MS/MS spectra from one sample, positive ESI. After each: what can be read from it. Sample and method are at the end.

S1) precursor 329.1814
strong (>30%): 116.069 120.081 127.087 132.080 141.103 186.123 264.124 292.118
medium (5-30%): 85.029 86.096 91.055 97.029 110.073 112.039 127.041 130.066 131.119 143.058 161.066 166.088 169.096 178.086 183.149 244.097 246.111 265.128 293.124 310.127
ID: Fragment formulas: 186.123 C8H16N3O2+, 141.103 C7H13N2O+, 120.081 C8H10N+. Ion C14H25N4O5+, likely [M+H]+ of C14H24N4O5; structure open. Estimated probability 0.91. Retention 1.4 min.
Candidates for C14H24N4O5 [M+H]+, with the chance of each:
46% Asn-Val-Pro, CC(C)C(NC(=O)C(N)CC(N)=O)C(=O)N1CCCC1C(=O)O
54% something else

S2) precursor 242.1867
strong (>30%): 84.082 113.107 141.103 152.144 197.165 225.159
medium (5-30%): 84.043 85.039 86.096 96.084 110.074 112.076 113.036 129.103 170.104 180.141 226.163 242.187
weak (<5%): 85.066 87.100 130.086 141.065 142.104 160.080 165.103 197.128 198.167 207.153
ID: Main product ions: 225.159 C12H21N2O2+, 197.165 C11H21N2O+, 141.103 C7H13N2O+, 84.082 C5H10N+. Ion C12H24N3O2+, likely [M+H]+ of C12H23N3O2; structure open. Estimated probability 0.72. Retention 1.4 min.
Candidates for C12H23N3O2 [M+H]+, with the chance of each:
40% 3-(4-aminobutyl)-6-(2-methylpropyl)piperazine-2,5-dione, CC(C)CC1NC(=O)C(CCCCN)NC1=O
10% 3-(4-aminobutyl)-6-[(2S)-butan-2-yl]piperazine-2,5-dione, CCC(C)C1NC(=O)C(CCCCN)NC1=O (in silico)
50% something else

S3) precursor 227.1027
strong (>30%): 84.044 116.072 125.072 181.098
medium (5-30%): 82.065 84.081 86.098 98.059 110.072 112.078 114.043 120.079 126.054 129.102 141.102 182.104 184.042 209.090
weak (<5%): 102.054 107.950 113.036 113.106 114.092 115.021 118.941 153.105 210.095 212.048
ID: Assigned ions: 181.098 C9H13N2O2+, 125.072 C6H9N2O+, 116.072 C5H10NO2+, 84.044 C4H6NO+. Composition C10H15N2O4+; not identified further. Likely class: Carboxylic acids and derivatives. Estimated probability 1.00. Retention 1.5 min.

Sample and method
Species: Bacteroides vulgatus
Mass spectrometer: maXis
Material: bacterial culture
Method: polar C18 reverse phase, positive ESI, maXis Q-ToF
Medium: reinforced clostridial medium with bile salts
Time: 72 h anaerobic incubation
Strain: Bacteroides vulgatus CL09T03C04
Extract: methanol
Project: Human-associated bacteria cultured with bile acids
